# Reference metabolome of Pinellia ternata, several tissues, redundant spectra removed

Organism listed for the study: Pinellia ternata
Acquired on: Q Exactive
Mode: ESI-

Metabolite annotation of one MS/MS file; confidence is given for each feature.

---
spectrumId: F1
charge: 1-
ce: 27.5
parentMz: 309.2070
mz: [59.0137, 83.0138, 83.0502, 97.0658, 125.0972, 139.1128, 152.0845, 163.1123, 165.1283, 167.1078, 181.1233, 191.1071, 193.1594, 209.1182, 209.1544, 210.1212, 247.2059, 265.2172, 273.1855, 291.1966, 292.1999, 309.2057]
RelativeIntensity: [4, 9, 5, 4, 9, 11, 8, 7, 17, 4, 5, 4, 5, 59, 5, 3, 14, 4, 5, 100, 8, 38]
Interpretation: The ion is C18H29O4-. (p = 1.00).
Assigned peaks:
  59.0137: C2H3O2-
  83.0138: C4H3O2-
  83.0502: C5H7O-
  125.0972: C8H13O- (loss of C10H16O3)
  139.1128: C9H15O- (loss of C9H14O3)
  163.1123: C11H15O- (loss of C7H14O3)
  165.1283: C11H17O- (loss of C7H12O3)
  181.1233: C11H17O2- (loss of C7H12O2)
  193.1594: C13H21O- (loss of C5H8O3)
  209.1182: C12H17O3- (loss of C6H12O)
  209.1544: C13H21O2- (loss of C5H8O2)
  273.1855: C18H25O2- (loss of 2 H2O)
  291.1966: C18H27O3- (loss of H2O)
  309.2057: precursor

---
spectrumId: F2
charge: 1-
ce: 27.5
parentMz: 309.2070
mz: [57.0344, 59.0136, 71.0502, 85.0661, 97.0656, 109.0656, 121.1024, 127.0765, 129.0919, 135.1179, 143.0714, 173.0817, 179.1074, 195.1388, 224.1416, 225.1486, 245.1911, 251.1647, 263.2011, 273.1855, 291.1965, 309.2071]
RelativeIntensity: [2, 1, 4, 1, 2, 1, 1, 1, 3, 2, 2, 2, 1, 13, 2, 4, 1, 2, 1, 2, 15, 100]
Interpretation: The ion is C18H29O4-. (p = 1.00).
Assigned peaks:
  57.0344: C3H5O-
  59.0136: C2H3O2-
  71.0502: C4H7O-
  85.0661: C5H9O-
  97.0656: C6H9O-
  109.0656: C7H9O-
  121.1024: C9H13- (loss of C9H16O4)
  127.0765: C7H11O2- (loss of C11H18O2)
  129.0919: C7H13O2- (loss of C11H16O2)
  135.1179: C10H15- (loss of C8H14O4)
  143.0714: C7H11O3- (loss of C11H18O)
  173.0817: C8H13O4- (loss of C10H16)
  179.1074: C11H15O2- (loss of C7H14O2)
  195.1388: C12H19O2- (loss of C6H10O2)
  224.1416: C13H20O3-•
  245.1911: C17H25O- (loss of CH2O2 + H2O)
  251.1647: C15H23O3- (loss of C3H6O)
  263.2011: C17H27O2- (loss of CH2O2)
  273.1855: C18H25O2- (loss of 2 H2O)
  291.1965: C18H27O3- (loss of H2O)
  309.2071: precursor

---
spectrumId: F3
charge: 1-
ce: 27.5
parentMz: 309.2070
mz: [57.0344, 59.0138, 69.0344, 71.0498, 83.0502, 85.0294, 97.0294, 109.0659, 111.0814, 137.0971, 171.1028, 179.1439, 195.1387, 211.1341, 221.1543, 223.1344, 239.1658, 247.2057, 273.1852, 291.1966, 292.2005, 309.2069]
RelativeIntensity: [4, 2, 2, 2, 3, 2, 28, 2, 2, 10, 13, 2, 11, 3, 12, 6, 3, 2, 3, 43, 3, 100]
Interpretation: The ion is C18H29O4-. (p = 1.00).
Assigned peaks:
  57.0344: C3H5O-
  59.0138: C2H3O2-
  69.0344: C4H5O-
  71.0498: C4H7O-
  83.0502: C5H7O-
  85.0294: C4H5O2-
  97.0294: C5H5O2-
  109.0659: C7H9O-
  111.0814: C7H11O- (loss of C11H18O3)
  137.0971: C9H13O- (loss of C9H16O3)
  171.1028: C9H15O3- (loss of C9H14O)
  179.1439: C12H19O- (loss of C6H10O3)
  195.1387: C12H19O2- (loss of C6H10O2)
  211.1341: C12H19O3- (loss of C6H10O)
  221.1543: C14H21O2- (loss of C4H8O2)
  223.1344: C13H19O3- (loss of C5H10O)
  239.1658: C14H23O3- (loss of C4H6O)
  291.1966: C18H27O3- (loss of H2O)
  309.2069: precursor

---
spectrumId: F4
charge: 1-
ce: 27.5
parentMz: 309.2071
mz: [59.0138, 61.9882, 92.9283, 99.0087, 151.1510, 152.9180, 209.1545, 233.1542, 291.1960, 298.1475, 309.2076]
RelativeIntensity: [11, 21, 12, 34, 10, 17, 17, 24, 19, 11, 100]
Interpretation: The ion is C18H29O4-. (p = 0.98).
Assigned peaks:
  59.0138: C2H3O2-
  99.0087: C4H3O3-
  209.1545: C13H21O2- (loss of C5H8O2)
  233.1542: C15H21O2- (loss of C3H8O2)
  291.1960: C18H27O3- (loss of H2O)
  309.2076: precursor

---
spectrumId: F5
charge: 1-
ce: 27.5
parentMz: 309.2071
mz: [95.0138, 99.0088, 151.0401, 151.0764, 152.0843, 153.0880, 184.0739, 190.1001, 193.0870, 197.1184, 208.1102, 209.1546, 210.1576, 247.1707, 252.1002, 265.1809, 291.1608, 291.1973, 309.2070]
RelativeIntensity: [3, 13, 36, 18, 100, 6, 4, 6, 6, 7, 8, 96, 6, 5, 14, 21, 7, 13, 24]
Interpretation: The ion is C18H29O4-. (p = 1.00).
Assigned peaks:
  99.0088: C4H3O3-
  151.0401: C8H7O3- (loss of C10H22O)
  151.0764: C9H11O2- (loss of C9H18O2)
  152.0843: C9H12O2-•
  193.0870: C11H13O3- (loss of C7H16O)
  197.1184: C11H17O3- (loss of C7H12O)
  209.1546: C13H21O2- (loss of C5H8O2)
  247.1707: C16H23O2- (loss of C2H6O2)
  265.1809: C16H25O3- (loss of C2H4O)
  291.1973: C18H27O3- (loss of H2O)
  309.2070: precursor

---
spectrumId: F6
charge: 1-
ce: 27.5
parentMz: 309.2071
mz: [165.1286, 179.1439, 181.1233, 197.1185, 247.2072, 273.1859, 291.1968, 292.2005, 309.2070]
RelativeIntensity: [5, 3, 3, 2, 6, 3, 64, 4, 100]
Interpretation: The ion is C18H29O4-. Likely class: Fatty Acyls. (p = 1.00).
Assigned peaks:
  165.1286: C11H17O- (loss of C7H12O3)
  179.1439: C12H19O- (loss of C6H10O3)
  181.1233: C11H17O2- (loss of C7H12O2)
  247.2072: C17H27O- (loss of CH2O3)
  273.1859: C18H25O2- (loss of 2 H2O)
  291.1968: C18H27O3- (loss of H2O)
  309.2070: precursor

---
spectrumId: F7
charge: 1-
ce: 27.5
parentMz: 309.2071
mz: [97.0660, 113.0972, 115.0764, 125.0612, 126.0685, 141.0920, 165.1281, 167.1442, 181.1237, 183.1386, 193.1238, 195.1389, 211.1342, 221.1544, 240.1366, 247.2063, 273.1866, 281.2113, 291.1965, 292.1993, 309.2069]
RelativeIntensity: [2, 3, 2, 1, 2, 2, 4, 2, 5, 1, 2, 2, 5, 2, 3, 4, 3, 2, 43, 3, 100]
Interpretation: The ion is C18H29O4-. (p = 1.00).
Assigned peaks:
  97.0660: C6H9O-
  113.0972: C7H13O- (loss of C11H16O3)
  141.0920: C8H13O2- (loss of C10H16O2)
  165.1281: C11H17O- (loss of C7H12O3)
  167.1442: C11H19O- (loss of C7H10O3)
  181.1237: C11H17O2- (loss of C7H12O2)
  193.1238: C12H17O2- (loss of C6H12O2)
  195.1389: C12H19O2- (loss of C6H10O2)
  211.1342: C12H19O3- (loss of C6H10O)
  221.1544: C14H21O2- (loss of C4H8O2)
  247.2063: C17H27O- (loss of CH2O3)
  273.1866: C18H25O2- (loss of 2 H2O)
  291.1965: C18H27O3- (loss of H2O)
  309.2069: precursor

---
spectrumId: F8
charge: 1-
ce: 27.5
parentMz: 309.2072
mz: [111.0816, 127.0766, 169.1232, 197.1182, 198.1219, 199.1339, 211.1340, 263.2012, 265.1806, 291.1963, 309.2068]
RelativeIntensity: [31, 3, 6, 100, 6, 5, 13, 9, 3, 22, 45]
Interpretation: The ion is C18H29O4-. (p = 1.00).
Assigned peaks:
  111.0816: C7H11O- (loss of C11H18O3)
  169.1232: C10H17O2- (loss of C8H12O2)
  197.1182: C11H17O3- (loss of C7H12O)
  199.1339: C11H19O3- (loss of C7H10O)
  211.1340: C12H19O3- (loss of C6H10O)
  263.2012: C17H27O2- (loss of CH2O2)
  291.1963: C18H27O3- (loss of H2O)
  309.2068: precursor
